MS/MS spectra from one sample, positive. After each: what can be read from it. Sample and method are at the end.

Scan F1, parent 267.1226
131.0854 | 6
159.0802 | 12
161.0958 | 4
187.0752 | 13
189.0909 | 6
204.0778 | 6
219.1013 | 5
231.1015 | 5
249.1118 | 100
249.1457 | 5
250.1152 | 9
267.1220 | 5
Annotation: C14H19O5+; most likely C14H18O5 as [M+H]+. No structure assigned. Estimated probability 0.95. Observed at 3.0 min.
Peaks: 267.1220 precursor; 249.1118 C14H17O4+ (loss of H2O); 231.1015 C14H15O3+ (loss of 2 H2O); 219.1013 C13H15O3+ (loss of CH4O2); 189.0909 C12H13O2+ (loss of C2H6O3); 187.0752 C12H11O2+ (loss of C2H8O3); 161.0958 C11H13O+; 159.0802 C11H11O+; 131.0854 C10H11+

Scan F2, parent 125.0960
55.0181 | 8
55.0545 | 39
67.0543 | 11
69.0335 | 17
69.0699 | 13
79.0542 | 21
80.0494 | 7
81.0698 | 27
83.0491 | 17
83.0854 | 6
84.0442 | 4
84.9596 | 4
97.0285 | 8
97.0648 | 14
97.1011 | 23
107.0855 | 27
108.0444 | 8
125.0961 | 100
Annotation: Composition C8H13O+; not identified further. Estimated probability 1.00. Observed at 2.9 min.
Peaks: 125.0961 precursor; 107.0855 C8H11+ (loss of H2O); 97.1011 C7H13+ (loss of CO); 97.0648 C6H9O+ (loss of C2H4); 83.0854 C6H11+ (loss of C2H2O); 83.0491 C5H7O+ (loss of C3H6); 81.0698 C6H9+ (loss of C2H4O); 79.0542 C6H7+ (loss of C2H6O); 69.0699 C5H9+ (loss of C3H4O); 69.0335 C4H5O+ (loss of C4H8); 67.0543 C5H7+ (loss of C3H6O); 55.0545 C4H7+ (loss of C4H6O); 55.0181 C3H3O+ (loss of C5H10)

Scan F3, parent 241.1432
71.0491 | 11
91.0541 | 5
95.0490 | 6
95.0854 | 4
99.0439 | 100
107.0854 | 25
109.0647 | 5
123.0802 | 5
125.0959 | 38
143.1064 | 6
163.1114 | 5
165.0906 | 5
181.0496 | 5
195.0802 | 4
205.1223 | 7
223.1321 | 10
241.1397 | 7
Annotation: C13H21O4+; most likely C13H20O4 as [M+H]+. No structure assigned. Estimated probability 0.83. Observed at 3.1 min.
Peaks: 223.1321 C13H19O3+ (loss of H2O); 205.1223 C13H17O2+ (loss of 2 H2O); 165.0906 C10H13O2+ (loss of C3H8O2); 163.1114 C11H15O+ (loss of C2H6O3); 143.1064 C8H15O2+ (loss of C5H6O2); 125.0959 C8H13O+; 123.0802 C8H11O+; 109.0647 C7H9O+; 107.0854 C8H11+; 99.0439 C5H7O2+; 95.0854 C7H11+; 95.0490 C6H7O+; 91.0541 C7H7+; 71.0491 C4H7O+
Candidates for C13H20O4 [M+H]+, with the chance of each: 6,6-dimethylundecane-2,5,7,10-tetrone, CC(=O)CCC(=O)C(C)(C)C(=O)CCC(C)=O (in silico), p=0.13; tridecane-2,5,9,12-tetrone, CC(=O)CCC(=O)CCCC(=O)CCC(C)=O, p=0.08; CC12CCC3(OO1)C(C)(C)CCC(=O)C3(C)O2, p=0.03; something else, p=0.76

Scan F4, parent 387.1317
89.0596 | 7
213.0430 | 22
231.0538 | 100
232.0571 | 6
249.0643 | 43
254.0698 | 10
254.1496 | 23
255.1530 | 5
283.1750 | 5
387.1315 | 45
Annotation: Unknown. Observed at 2.9 min.

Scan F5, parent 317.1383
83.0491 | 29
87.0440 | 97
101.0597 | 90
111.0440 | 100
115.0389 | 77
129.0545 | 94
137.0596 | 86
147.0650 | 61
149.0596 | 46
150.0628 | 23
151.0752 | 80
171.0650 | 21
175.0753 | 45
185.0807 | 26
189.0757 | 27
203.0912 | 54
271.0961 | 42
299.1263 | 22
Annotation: Composition C18H21O5+; not identified further. Estimated probability 0.99. Observed at 3.0 min.
Peaks: 271.0961 C16H15O4+ (loss of C2H6O); 203.0912 C9H15O5+; 189.0757 C8H13O5+; 185.0807 C9H13O4+; 175.0753 C11H11O2+; 171.0650 C8H11O4+; 151.0752 C9H11O2+; 149.0596 C9H9O2+; 147.0650 C6H11O4+; 137.0596 C8H9O2+; 129.0545 C6H9O3+; 115.0389 C5H7O3+; 111.0440 C6H7O2+; 101.0597 C5H9O2+; 87.0440 C4H7O2+; 83.0491 C5H7O+

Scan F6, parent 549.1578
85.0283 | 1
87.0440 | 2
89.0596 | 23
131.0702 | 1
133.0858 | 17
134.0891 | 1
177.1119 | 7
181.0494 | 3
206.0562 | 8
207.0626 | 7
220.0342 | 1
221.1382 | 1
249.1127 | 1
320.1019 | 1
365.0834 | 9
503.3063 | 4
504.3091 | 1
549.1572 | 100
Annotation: C24H30NaO13+; most likely C24H30O13 as [M+Na]+. No structure assigned. Likely class: Tannins. Estimated probability 0.94. Observed at 3.1 min.
Peaks: 549.1572 precursor; 365.0834 C15H18NaO9+; 249.1127 C14H17O4+; 221.1382 C10H21O5+; 207.0626 C9H12NaO4+; 206.0562 C11H10O4+•; 181.0494 C9H9O4+; 177.1119 C8H17O4+; 133.0858 C6H13O3+; 131.0702 C6H11O3+; 89.0596 C4H9O2+; 87.0440 C4H7O2+; 85.0283 C4H5O2+
Candidates for C24H30O13 [M+Na]+, with the chance of each: COc1cc(C(=O)OCC2OC(Oc3c(OC)cc(CO)cc3OC)C(O)C(O)C2O)cc(OC)c1O (in silico), p=0.17; COc1cc(C(=O)OCC2OC(Oc3cc(OC)c(OC)c(OC)c3)C(O)C(O)C2O)cc(OC)c1O, p=0.05; something else, p=0.78

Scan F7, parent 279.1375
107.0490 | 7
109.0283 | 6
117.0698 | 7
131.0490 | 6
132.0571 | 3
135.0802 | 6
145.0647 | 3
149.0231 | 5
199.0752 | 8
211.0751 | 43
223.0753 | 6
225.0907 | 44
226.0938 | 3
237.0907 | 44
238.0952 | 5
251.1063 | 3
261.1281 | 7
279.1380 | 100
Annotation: Composition C19H19O2+; not identified further. Estimated probability 0.99. Observed at 3.1 min.
Peaks: 279.1380 precursor; 261.1281 C19H17O+ (loss of H2O); 251.1063 C17H15O2+ (loss of C2H4); 237.0907 C16H13O2+ (loss of C3H6); 225.0907 C15H13O2+ (loss of C4H6); 223.0753 C15H11O2+ (loss of C4H8); 211.0751 C14H11O2+ (loss of C5H8); 199.0752 C13H11O2+ (loss of C6H8); 145.0647 C10H9O+; 135.0802 C9H11O+; 131.0490 C9H7O+; 117.0698 C9H9+; 109.0283 C6H5O2+; 107.0490 C7H7O+

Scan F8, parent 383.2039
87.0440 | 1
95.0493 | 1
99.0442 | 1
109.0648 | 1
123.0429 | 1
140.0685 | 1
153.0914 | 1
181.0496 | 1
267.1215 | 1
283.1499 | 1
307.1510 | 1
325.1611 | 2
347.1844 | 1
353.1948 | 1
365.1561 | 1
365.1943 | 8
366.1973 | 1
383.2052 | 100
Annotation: C18H32NaO7+; most likely C18H32O7 as [M+Na]+. No structure assigned. Estimated probability 0.94. Observed at 2.9 min.
Peaks: 383.2052 precursor; 365.1943 C18H30NaO6+ (loss of H2O); 325.1611 C15H26NaO6+ (loss of C3H6O); 307.1510 C15H24NaO5+ (loss of C3H8O2); 181.0496 C9H9O4+; 153.0914 C9H13O2+; 109.0648 C7H9O+; 99.0442 C5H7O2+; 95.0493 C6H7O+; 87.0440 C4H7O2+

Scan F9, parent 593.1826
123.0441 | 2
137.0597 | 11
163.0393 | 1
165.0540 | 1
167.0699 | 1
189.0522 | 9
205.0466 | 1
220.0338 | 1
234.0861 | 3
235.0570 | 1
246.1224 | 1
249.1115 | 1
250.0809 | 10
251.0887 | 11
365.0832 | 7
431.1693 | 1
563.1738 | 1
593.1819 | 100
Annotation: C26H34NaO14+; most likely C26H34O14 as [M+Na]+. No structure assigned. Estimated probability 0.97. Observed at 3.0 min.
Peaks: 593.1819 precursor; 563.1738 C25H32NaO13+ (loss of CH2O); 431.1693 C23H27O8+; 365.0832 C15H18NaO9+; 251.0887 C11H16NaO5+; 250.0809 C11H15NaO5+•; 249.1115 C14H17O4+; 235.0570 C10H12NaO5+; 234.0861 C11H15NaO4+•; 220.0338 C9H9NaO5+•; 205.0466 C9H10NaO4+; 189.0522 C9H10NaO3+; 167.0699 C9H11O3+; 165.0540 C9H9O3+; 163.0393 C9H7O3+; 137.0597 C8H9O2+; 123.0441 C7H7O2+
Candidates for C26H34O14 [M+Na]+, with the chance of each: COc1cc(C(=O)OCC2OC(Oc3c(OC)cc(CC(O)CO)cc3OC)C(O)C(O)C2O)cc(OC)c1O (in silico), p=0.15; something else, p=0.85

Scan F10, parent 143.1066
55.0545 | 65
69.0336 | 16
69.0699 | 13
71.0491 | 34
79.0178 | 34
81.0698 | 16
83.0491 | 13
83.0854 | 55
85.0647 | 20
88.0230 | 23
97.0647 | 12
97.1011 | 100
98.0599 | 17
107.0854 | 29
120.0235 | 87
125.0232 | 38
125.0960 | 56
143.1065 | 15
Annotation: Composition C8H15O2+; not identified further. Possibly formed in the source. Estimated probability 1.00. Observed at 3.0 min.
Peaks: 143.1065 precursor; 125.0960 C8H13O+ (loss of H2O); 107.0854 C8H11+ (loss of 2 H2O); 97.1011 C7H13+ (loss of CH2O2); 97.0647 C6H9O+ (loss of C2H6O); 85.0647 C5H9O+ (loss of C3H6O); 83.0854 C6H11+ (loss of C2H4O2); 83.0491 C5H7O+ (loss of C3H8O); 81.0698 C6H9+ (loss of C2H6O2); 71.0491 C4H7O+ (loss of C4H8O); 69.0699 C5H9+ (loss of C3H6O2); 69.0336 C4H5O+ (loss of C4H10O); 55.0545 C4H7+ (loss of C4H8O2)

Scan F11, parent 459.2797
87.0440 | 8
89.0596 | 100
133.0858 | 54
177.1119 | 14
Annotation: Tentative: decaethylene glycol (C20H42O11, [M+H]+), OCCOCCOCCOCCOCCOCCOCCOCCOCCOCCO, or a close isomer. Observed at 3.0 min.
Peaks: 177.1119 C8H17O4+; 133.0858 C6H13O3+; 89.0596 C4H9O2+; 87.0440 C4H7O2+

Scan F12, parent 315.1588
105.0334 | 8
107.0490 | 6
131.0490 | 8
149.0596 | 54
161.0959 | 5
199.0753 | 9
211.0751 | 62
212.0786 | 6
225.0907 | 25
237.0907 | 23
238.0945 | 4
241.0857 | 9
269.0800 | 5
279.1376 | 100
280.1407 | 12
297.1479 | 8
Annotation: Composition C19H23O4+; not identified further. Estimated probability 1.00. Observed at 3.0 min.
Peaks: 297.1479 C19H21O3+ (loss of H2O); 279.1376 C19H19O2+ (loss of 2 H2O); 241.0857 C15H13O3+ (loss of C4H10O); 237.0907 C16H13O2+ (loss of C3H10O2); 225.0907 C15H13O2+ (loss of C4H10O2); 211.0751 C14H11O2+; 199.0753 C13H11O2+; 161.0959 C11H13O+; 149.0596 C9H9O2+; 131.0490 C9H7O+; 107.0490 C7H7O+; 105.0334 C7H5O+

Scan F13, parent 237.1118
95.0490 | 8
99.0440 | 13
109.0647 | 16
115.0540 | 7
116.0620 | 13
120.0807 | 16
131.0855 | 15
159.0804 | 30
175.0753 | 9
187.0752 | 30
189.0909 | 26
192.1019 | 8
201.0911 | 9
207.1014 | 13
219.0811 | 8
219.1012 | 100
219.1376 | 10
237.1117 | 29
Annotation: Formula C13H16O4 ([M+H]+), rings plus double bonds: 6. No structure assigned. Observed at 3.1 min.
Peaks: 237.1117 precursor; 219.1012 C13H15O3+ (loss of H2O); 207.1014 C12H15O3+ (loss of CH2O); 201.0911 C13H13O2+ (loss of 2 H2O); 189.0909 C12H13O2+ (loss of CH4O2); 187.0752 C12H11O2+ (loss of CH6O2); 175.0753 C11H11O2+ (loss of C2H6O2); 159.0804 C11H11O+ (loss of C2H6O3); 131.0855 C10H11+; 116.0620 C9H8+•; 115.0540 C9H7+; 109.0647 C7H9O+; 99.0440 C5H7O2+; 95.0490 C6H7O+

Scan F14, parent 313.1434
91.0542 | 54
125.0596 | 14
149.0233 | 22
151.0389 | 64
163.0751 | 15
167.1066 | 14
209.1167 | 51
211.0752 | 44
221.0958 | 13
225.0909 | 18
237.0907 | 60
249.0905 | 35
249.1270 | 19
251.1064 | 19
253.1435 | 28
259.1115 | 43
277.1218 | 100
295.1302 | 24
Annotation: Composition C19H21O4+; not identified further. Estimated probability 1.00. Observed at 3.0 min.
Peaks: 277.1218 C19H17O2+ (loss of 2 H2O); 259.1115 C19H15O+ (loss of 3 H2O); 251.1064 C17H15O2+ (loss of C2H6O2); 249.1270 C18H17O+ (loss of CH2O2 + H2O); 249.0905 C17H13O2+ (loss of C2H8O2); 237.0907 C16H13O2+ (loss of C3H8O2); 225.0909 C15H13O2+ (loss of C4H8O2); 221.0958 C16H13O+ (loss of C3H8O3); 211.0752 C14H11O2+; 209.1167 C12H17O3+; 167.1066 C10H15O2+; 163.0751 C10H11O2+; 151.0389 C8H7O3+; 149.0233 C8H5O3+; 125.0596 C7H9O2+; 91.0542 C7H7+

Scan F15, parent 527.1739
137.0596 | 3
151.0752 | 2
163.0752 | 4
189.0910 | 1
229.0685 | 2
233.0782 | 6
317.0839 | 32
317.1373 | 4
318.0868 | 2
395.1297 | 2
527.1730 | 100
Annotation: C22H32NaO13+; most likely C22H32O13 as [M+Na]+. No structure assigned. Estimated probability 0.99. Observed at 2.9 min.
Peaks: 527.1730 precursor; 395.1297 C17H24NaO9+; 317.1373 C18H21O5+; 317.0839 C11H18NaO9+; 233.0782 C11H14NaO4+; 229.0685 C8H14NaO6+; 189.0910 C12H13O2+; 163.0752 C10H11O2+; 151.0752 C9H11O2+; 137.0596 C8H9O2+
Candidates for C22H32O13 [M+Na]+, with the chance of each: COc1cc(C=CCO)cc(OC)c1OC1OC(COC2OCC(O)(CO)C2O)C(O)C(O)C1O, p=0.18; something else, p=0.82

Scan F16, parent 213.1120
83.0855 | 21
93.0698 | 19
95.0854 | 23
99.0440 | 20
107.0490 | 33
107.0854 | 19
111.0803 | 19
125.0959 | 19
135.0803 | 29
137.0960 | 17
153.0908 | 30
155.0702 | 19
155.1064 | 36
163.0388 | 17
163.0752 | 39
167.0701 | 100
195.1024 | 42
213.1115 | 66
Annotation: Composition C11H17O4+; not identified further. Likely class: Phenols. Estimated probability 1.00. Observed at 2.9 min.
Peaks: 213.1115 precursor; 167.0701 C9H11O3+ (loss of C2H6O); 163.0752 C10H11O2+ (loss of CH6O2); 155.1064 C9H15O2+ (loss of C2H2O2); 155.0702 C8H11O3+ (loss of C3H6O); 153.0908 C9H13O2+ (loss of C2H4O2); 137.0960 C9H13O+ (loss of C2H4O3); 135.0803 C9H11O+ (loss of C2H6O3); 125.0959 C8H13O+ (loss of C3H4O3); 111.0803 C7H11O+; 107.0854 C8H11+; 107.0490 C7H7O+; 99.0440 C5H7O2+; 95.0854 C7H11+; 93.0698 C7H9+; 83.0855 C6H11+

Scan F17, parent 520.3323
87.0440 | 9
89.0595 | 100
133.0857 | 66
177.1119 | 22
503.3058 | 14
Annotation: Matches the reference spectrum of undecaethylene glycol. Formula C22H46O12, ion [M+NH4]+, structure OCCOCCOCCOCCOCCOCCOCCOCCOCCOCCOCCO. Class: Organic oxygen compounds > Organooxygen compounds. Observed at 3.1 min.
Peaks: 503.3058 C22H47O12+ (loss of NH3); 177.1119 C8H17O4+ (*CCOCCOCCOCCO); 133.0857 C6H13O3+ (*CCOCCOCCO); 89.0595 C4H9O2+ (*CCOCCO); 87.0440 C4H7O2+

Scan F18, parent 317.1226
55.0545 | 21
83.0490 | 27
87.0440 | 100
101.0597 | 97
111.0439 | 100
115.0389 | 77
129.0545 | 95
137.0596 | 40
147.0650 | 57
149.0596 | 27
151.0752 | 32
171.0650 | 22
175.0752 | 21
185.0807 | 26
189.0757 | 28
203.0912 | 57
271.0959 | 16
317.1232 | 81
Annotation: Tentative composition C14H21O8+. Estimated probability 0.89. Observed at 3.0 min.
Peaks: 317.1232 precursor; 203.0912 C9H15O5+; 189.0757 C8H13O5+; 185.0807 C9H13O4+; 175.0752 C11H11O2+; 171.0650 C8H11O4+; 151.0752 C9H11O2+; 149.0596 C9H9O2+; 147.0650 C6H11O4+; 137.0596 C8H9O2+; 129.0545 C6H9O3+; 115.0389 C5H7O3+; 111.0439 C6H7O2+; 101.0597 C5H9O2+; 87.0440 C4H7O2+; 83.0490 C5H7O+; 55.0545 C4H7+

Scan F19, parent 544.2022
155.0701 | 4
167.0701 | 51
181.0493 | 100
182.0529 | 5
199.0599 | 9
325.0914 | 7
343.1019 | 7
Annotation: C24H34NO13+; most likely C24H30O13 as [M+NH4]+. No structure assigned. Likely class: Tannins. Estimated probability 1.00. Observed at 3.1 min.
Peaks: 343.1019 C15H19O9+; 325.0914 C15H17O8+; 199.0599 C9H11O5+; 181.0493 C9H9O4+; 167.0701 C9H11O3+; 155.0701 C8H11O3+
Candidates for C24H30O13 [M+NH4]+, with the chance of each: COc1cc(C(=O)OCC2OC(Oc3c(OC)cc(CO)cc3OC)C(O)C(O)C2O)cc(OC)c1O (in silico), p=0.18; COc1cc(COC2OC(COC(=O)c3cc(OC)c(O)c(OC)c3)C(O)C(O)C2O)cc(OC)c1O (in silico), p=0.03; something else, p=0.79

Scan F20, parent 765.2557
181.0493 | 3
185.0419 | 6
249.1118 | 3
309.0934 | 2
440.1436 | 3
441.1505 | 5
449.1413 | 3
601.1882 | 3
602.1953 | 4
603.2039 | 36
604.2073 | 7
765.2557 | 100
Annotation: Neutral formula C34H46O18 ([M+Na]+); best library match Eleutheroside E, SMILES COc1cc(C2OCC3C(c4cc(OC)c(OC5OC(CO)C(O)C(O)C5O)c(OC)c4)OCC23)cc(OC)c1OC1OC(CO)C(O)C(O)C1O. Isomers are not excluded. Class: Lignans, neolignans and related compounds / Lignan glycosides. Observed at 3.0 min.
Peaks: 765.2557 precursor; 603.2039 C28H36NaO13+; 602.1953 C28H35NaO13+•; 601.1882 C28H34NaO13+; 449.1413 C20H26NaO10+; 441.1505 C22H26NaO8+; 309.0934 C13H18NaO7+; 185.0419 C6H10NaO5+; 181.0493 C9H9O4+

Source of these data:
Source given for the study: built environment
Acquired on: Q Exactive
Method: C18 positive ESI Q Exactive Plus
Setting: research building
Material: plastic surface swab
Extract: 50% ethanol
Surface location: elevator_floorButton
Project: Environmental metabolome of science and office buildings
